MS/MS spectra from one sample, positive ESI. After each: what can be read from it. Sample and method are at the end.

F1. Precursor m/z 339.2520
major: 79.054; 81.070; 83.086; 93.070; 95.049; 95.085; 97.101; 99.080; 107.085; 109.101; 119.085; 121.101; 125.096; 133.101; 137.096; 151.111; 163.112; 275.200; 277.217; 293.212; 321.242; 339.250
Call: Not annotated. It comes off at 5.6 min.

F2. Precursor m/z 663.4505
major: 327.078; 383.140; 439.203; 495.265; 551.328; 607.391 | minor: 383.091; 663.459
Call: Ion formula C42H64O4P+; adduct and structure open. Likely class: Organic phosphoric acids and derivatives. It comes off at 8.6 min.
Peak assignments: 327.078 C18H16O4P+; 383.140 C22H24O4P+; 439.203 C26H32O4P+; 495.265 C30H40O4P+; 551.328 C34H48O4P+; 607.391 C38H56O4P+ (C4H8 lost); 663.459 precursor

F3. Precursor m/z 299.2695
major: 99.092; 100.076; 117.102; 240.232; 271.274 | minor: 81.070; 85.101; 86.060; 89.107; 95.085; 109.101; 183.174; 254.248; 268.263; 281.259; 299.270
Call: Likely formula C17H34N2O2 ([M+H]+, ion C17H35N2O2+). It comes off at 5.4 min.
Chance of each structure for C17H34N2O2 [M+H]+: CCCCCCCCCCCC(=O)NCCCN(C)C=O (in silico) 0.08; CCCCCCCCCCCC(=O)NCCCCNC=O (in silico) 0.03; not listed 0.89
Peak assignments: 86.060 C4H8NO+; 95.085 C7H11+; 99.092 C5H11N2+; 100.076 C5H10NO+; 117.102 C5H13N2O+; 240.232 C15H30NO+ (C2H5NO lost); 254.248 C16H32NO+ (CH3NO lost); 271.274 C16H35N2O+ (CO lost); 299.270 precursor

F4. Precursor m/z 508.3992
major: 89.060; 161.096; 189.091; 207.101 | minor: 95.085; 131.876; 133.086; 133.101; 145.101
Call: Level 4: C30H54NO5+. It comes off at 8.5 min.
Peak assignments: 95.085 C7H11+; 133.101 C10H13+; 145.101 C11H13+; 161.096 C11H13O+; 189.091 C12H13O2+; 207.101 C12H15O3+

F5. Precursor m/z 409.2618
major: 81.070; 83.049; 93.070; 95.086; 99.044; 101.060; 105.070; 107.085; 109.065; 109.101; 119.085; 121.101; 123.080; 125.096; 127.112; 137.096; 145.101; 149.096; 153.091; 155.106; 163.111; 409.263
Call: C20H41O6S+ fits the precursor and fragments; [M+H]+ of C20H40O6S. Structure not assigned. It comes off at 4.4 min.
Peak assignments: 81.070 C6H9+; 83.049 C5H7O+; 93.070 C7H9+; 95.086 C7H11+; 99.044 C5H7O2+; 101.060 C5H9O2+; 105.070 C8H9+; 107.085 C8H11+; 109.065 C7H9O+; 109.101 C8H13+; 119.085 C9H11+; 121.101 C9H13+; 123.080 C8H11O+; 125.096 C8H13O+; 127.112 C8H15O+; 137.096 C9H13O+; 145.101 C11H13+; 149.096 C10H13O+; 153.091 C9H13O2+; 155.106 C9H15O2+; 163.111 C11H15O+; 409.263 precursor

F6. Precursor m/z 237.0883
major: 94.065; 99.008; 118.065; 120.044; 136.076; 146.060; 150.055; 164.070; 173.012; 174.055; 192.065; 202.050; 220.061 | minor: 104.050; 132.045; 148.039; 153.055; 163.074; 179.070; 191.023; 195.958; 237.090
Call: Best structure, with high confidence: Formylkynurenine, NC(CC(=O)c1ccccc1NC=O)C(=O)O (C11H12N2O4, [M+H]+). Likely class: Organooxygen compounds. It comes off at 0.5 min.
Chance of each structure for C11H12N2O4 [M+H]+: Formylkynurenine, NC(CC(=O)c1ccccc1NC=O)C(=O)O 0.94; not listed 0.06
Peak assignments: 94.065 C6H8N+; 99.008 C4H3O3+; 104.050 C7H6N+; 118.065 C8H8N+; 120.044 C7H6NO+ from *c1ccccc1NC=O; 132.045 C8H6NO+; 136.076 C8H10NO+; 146.060 C9H8NO+ (C2H5NO3 lost); 148.039 C8H6NO2+ from *C(=O)c1ccccc1NC=O; 150.055 C8H8NO2+ from *C(=O)c1ccccc1NC=O; 153.055 C8H9O3+ (C3H4N2O lost); 163.074 C10H11O2+ (CH2N2O2 lost); 164.070 C9H10NO2+ from *CC(=O)c1ccccc1NC=O; 174.055 C10H8NO2+ (CH5NO2 lost); 179.070 C10H11O3+ (CH2N2O lost); 192.065 C10H10NO3+ (CH3NO lost); 202.050 C11H8NO3+ (H2O + NH3 lost); 220.061 C11H10NO4+ (NH3 lost)

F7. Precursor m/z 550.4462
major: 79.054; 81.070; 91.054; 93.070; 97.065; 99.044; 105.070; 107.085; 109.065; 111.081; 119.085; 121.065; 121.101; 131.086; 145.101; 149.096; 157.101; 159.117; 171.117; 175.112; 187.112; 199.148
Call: Likely formula C33H56O5 ([M+NH4]+, ion C33H60NO5+). It comes off at 8.6 min.
Peak assignments: 79.054 C6H7+; 81.070 C6H9+; 91.054 C7H7+; 93.070 C7H9+; 97.065 C6H9O+; 99.044 C5H7O2+; 105.070 C8H9+; 107.085 C8H11+; 109.065 C7H9O+; 111.081 C7H11O+; 119.085 C9H11+; 121.065 C8H9O+; 121.101 C9H13+; 131.086 C10H11+; 145.101 C11H13+; 149.096 C10H13O+; 157.101 C12H13+; 159.117 C12H15+; 171.117 C13H15+; 175.112 C12H15O+; 187.112 C13H15O+; 199.148 C15H19+

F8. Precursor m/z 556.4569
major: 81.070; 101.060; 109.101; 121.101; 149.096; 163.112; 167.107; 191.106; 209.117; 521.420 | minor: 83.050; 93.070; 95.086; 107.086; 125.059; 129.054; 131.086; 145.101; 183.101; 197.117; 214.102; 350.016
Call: Likely formula C32H58O6 ([M+NH4]+, ion C32H62NO6+). It comes off at 8.8 min.
Peak assignments: 81.070 C6H9+; 83.050 C5H7O+; 93.070 C7H9+; 95.086 C7H11+; 101.060 C5H9O2+; 107.086 C8H11+; 109.101 C8H13+; 121.101 C9H13+; 125.059 C7H9O2+; 129.054 C6H9O3+; 131.086 C10H11+; 145.101 C11H13+; 149.096 C10H13O+; 163.112 C11H15O+; 167.107 C10H15O2+; 183.101 C10H15O3+; 191.106 C12H15O2+; 197.117 C11H17O3+; 209.117 C12H17O3+; 521.420 C32H57O5+ (H2O + NH3 lost)

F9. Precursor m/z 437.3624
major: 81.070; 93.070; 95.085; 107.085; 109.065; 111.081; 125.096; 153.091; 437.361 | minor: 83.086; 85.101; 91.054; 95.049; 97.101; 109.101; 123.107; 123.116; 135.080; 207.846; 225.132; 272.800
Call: Ion formula C27H49O4+; adduct and structure open. It comes off at 8.5 min.
Peak assignments: 81.070 C6H9+; 85.101 C6H13+; 91.054 C7H7+; 93.070 C7H9+; 95.049 C6H7O+; 95.085 C7H11+; 97.101 C7H13+; 107.085 C8H11+; 109.065 C7H9O+; 109.101 C8H13+; 111.081 C7H11O+; 125.096 C8H13O+; 135.080 C9H11O+; 153.091 C9H13O2+; 437.361 precursor

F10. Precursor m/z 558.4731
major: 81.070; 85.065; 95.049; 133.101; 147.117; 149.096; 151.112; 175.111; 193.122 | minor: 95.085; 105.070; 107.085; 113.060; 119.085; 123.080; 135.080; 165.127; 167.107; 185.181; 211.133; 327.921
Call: Level 4: C32H60O6 | [M+NH4]+. It comes off at 9.0 min.
Peak assignments: 81.070 C6H9+; 85.065 C5H9O+; 95.049 C6H7O+; 95.085 C7H11+; 105.070 C8H9+; 107.085 C8H11+; 113.060 C6H9O2+; 119.085 C9H11+; 123.080 C8H11O+; 133.101 C10H13+; 135.080 C9H11O+; 147.117 C11H15+; 149.096 C10H13O+; 151.112 C10H15O+; 165.127 C11H17O+; 167.107 C10H15O2+; 175.111 C12H15O+; 193.122 C12H17O2+; 211.133 C12H19O3+

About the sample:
Organism listed for the study: Homo sapiens
Mass spectrometer: Q Exactive
Study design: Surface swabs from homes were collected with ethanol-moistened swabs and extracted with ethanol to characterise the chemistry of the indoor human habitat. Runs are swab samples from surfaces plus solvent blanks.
Extract: ethanol
Material: surface swab
Setting: house
Title: Homechem LCMS data
Tags: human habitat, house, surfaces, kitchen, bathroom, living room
